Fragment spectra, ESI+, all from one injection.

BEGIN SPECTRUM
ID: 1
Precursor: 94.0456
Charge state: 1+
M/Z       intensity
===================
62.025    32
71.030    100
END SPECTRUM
Not annotated. Elutes at 4.0 min.

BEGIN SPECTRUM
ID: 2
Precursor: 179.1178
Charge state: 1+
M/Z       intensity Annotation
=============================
120.024   3
120.081   3
130.065   16        C9H8N+ (loss of CH7NO)
132.081   70        C9H10N+ (loss of CH5NO)
138.034   3
138.993   7
143.040   2
161.050   12
162.115   2
179.118   100       C10H15N2O+ (precursor)
END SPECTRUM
Ion formula C10H15N2O+; adduct and structure open. Class: Pyridines and derivatives. Elutes at 4.0 min.

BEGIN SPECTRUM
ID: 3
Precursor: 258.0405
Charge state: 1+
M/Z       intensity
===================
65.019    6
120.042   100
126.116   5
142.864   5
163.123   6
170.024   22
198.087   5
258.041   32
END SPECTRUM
Not annotated. Elutes at 4.1 min.

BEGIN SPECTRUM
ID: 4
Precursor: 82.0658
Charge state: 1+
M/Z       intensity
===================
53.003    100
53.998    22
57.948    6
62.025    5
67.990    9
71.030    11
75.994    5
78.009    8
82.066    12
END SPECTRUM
No confident match or formula. Elutes at 4.2 min.

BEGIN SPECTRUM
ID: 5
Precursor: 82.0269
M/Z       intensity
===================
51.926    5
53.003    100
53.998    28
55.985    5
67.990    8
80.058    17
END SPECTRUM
Unassigned. Elutes at 4.3 min.

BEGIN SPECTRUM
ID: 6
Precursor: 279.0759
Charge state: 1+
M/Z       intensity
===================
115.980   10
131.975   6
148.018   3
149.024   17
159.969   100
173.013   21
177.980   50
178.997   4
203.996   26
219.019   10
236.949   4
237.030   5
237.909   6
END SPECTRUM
Unknown. Elutes at 4.3 min.

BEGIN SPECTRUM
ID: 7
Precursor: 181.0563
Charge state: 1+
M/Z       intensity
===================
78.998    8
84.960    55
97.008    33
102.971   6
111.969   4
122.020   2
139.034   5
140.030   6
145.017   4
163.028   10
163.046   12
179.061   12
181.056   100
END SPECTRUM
No confident match or formula. Elutes at 4.3 min.

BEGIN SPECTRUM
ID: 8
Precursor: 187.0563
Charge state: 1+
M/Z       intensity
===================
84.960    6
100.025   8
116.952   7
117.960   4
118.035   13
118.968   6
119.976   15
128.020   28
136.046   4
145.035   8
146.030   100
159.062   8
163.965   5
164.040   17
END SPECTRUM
No annotation. Elutes at 4.4 min.

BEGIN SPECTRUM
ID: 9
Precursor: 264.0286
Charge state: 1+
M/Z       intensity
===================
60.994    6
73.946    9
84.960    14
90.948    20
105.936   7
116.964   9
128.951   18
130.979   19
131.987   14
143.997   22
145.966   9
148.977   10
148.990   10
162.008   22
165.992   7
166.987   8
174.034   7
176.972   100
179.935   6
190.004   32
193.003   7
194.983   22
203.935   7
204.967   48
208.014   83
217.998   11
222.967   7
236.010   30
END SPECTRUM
Unassigned. Elutes at 4.4 min.

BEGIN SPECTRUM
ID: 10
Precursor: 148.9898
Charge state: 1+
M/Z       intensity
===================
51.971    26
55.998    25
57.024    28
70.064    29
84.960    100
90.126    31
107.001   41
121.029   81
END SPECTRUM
Unassigned. Elutes at 4.5 min.

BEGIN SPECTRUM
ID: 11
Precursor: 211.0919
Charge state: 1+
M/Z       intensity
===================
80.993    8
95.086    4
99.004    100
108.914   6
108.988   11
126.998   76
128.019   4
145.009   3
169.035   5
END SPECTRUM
Not annotated. Elutes at 4.6 min.

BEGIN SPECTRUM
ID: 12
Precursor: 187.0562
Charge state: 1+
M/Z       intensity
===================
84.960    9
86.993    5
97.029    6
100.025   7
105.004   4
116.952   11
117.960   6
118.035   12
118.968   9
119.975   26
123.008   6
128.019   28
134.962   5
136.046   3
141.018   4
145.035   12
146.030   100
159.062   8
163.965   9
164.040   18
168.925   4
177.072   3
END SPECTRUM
Unknown. Elutes at 4.6 min.

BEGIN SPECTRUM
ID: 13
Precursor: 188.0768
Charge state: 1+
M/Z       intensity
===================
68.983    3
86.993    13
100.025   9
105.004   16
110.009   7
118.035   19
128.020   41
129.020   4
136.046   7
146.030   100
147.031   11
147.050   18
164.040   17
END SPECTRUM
No confident match or formula. Elutes at 4.6 min.

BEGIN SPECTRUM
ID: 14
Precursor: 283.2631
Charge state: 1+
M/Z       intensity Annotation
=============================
55.055    6         C4H7+
57.071    8         C4H9+
60.056    3
67.055    11        C5H7+
69.071    13        C5H9+
71.050    5         C4H7O+
71.086    5         C5H11+
81.070    23        C6H9+
83.086    14        C6H11+
84.916    3
85.102    6         C6H13+ (loss of C12H22O2)
93.071    5         C7H9+ (loss of C11H26O2)
95.086    18        C7H11+ (loss of C11H24O2)
97.102    8         C7H13+ (loss of C11H22O2)
99.081    3         C6H11O+ (loss of C12H24O)
107.086   7         C8H11+ (loss of C10H24O2)
108.867   3
109.102   15        C8H13+ (loss of C10H22O2)
111.117   7         C8H15+ (loss of C10H20O2)
120.004   3
121.102   4         C9H13+ (loss of C9H22O2)
123.117   8         C9H15+ (loss of C9H20O2)
135.117   11        C10H15+ (loss of C8H20O2)
149.133   6         C11H17+ (loss of C7H18O2)
247.242   7         C18H31+ (loss of 2 H2O)
265.253   10        C18H33O+ (loss of H2O)
280.096   4
283.263   100       C18H35O2+ (precursor)
END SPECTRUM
Ion C18H35O2+, likely [M+H]+ of C18H34O2; structure open. Elutes at 4.6 min.

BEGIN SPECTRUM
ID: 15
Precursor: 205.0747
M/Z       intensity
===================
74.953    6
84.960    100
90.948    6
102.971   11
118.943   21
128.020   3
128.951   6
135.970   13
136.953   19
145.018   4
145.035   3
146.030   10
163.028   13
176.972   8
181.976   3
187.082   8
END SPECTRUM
No annotation. Elutes at 4.6 min.

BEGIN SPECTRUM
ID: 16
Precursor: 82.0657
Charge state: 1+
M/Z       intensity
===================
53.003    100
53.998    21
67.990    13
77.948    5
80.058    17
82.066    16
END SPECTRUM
Unknown. Elutes at 4.7 min.

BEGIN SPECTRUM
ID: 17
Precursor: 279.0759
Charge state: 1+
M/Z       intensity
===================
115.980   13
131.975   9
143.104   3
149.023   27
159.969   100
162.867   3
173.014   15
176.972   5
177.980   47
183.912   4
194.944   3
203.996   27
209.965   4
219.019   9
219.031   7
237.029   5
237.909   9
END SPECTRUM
No confident match or formula. Elutes at 4.7 min.

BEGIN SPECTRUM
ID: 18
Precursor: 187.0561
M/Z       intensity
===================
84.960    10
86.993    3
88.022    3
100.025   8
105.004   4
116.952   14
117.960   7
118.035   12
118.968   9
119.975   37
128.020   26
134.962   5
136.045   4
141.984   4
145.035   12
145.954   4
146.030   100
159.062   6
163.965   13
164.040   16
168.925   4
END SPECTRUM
Not annotated. Elutes at 4.8 min.

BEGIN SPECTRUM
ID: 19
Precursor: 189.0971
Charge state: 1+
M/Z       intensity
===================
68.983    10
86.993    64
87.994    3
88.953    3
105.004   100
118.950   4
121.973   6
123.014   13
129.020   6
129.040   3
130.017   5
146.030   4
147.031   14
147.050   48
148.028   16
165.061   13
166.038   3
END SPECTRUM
No annotation. Elutes at 4.8 min.

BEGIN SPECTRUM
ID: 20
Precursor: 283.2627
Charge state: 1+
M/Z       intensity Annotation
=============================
55.055    4         C4H7+
57.071    7         C4H9+
67.055    7         C5H7+
69.071    16        C5H9+
71.050    6         C4H7O+
71.086    4         C5H11+
78.070    4
81.070    15        C6H9+
83.086    11        C6H11+
93.070    7         C7H9+ (loss of C11H26O2)
95.086    26        C7H11+ (loss of C11H24O2)
97.102    9         C7H13+ (loss of C11H22O2)
107.086   4         C8H11+ (loss of C10H24O2)
109.102   14        C8H13+ (loss of C10H22O2)
121.085   4
121.102   7         C9H13+ (loss of C9H22O2)
121.925   4
123.117   7         C9H15+ (loss of C9H20O2)
135.117   7         C10H15+ (loss of C8H20O2)
137.133   4         C10H17+ (loss of C8H18O2)
163.148   4
174.089   3
189.141   5
241.112   4
247.242   5         C18H31+ (loss of 2 H2O)
265.253   8         C18H33O+ (loss of H2O)
267.294   5
283.263   100       C18H35O2+ (precursor)
END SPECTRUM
Ion C18H35O2+, likely [M+H]+ of C18H34O2; structure open. Elutes at 4.8 min.

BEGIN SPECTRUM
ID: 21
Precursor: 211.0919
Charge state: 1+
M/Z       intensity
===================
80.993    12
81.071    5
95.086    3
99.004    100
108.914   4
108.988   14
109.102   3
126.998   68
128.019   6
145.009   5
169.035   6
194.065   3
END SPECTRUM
Not annotated. Elutes at 4.8 min.

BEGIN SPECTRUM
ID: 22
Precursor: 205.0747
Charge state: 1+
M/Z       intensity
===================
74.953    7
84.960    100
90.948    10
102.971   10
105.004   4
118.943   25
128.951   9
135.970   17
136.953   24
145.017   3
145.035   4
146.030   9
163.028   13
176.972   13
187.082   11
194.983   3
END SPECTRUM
Unassigned. Elutes at 4.8 min.

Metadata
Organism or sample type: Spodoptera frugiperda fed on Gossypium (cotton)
Mass spectrometer: Q Exactive
Preparation in this study: C18 reversed-phase UPLC on a Thermo Q Exactive, positive polarity, data-dependent MS/MS.
Method: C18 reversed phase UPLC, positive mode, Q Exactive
Material: larval faeces
Study: Massive Cotton pos gutcontent faeces
Repository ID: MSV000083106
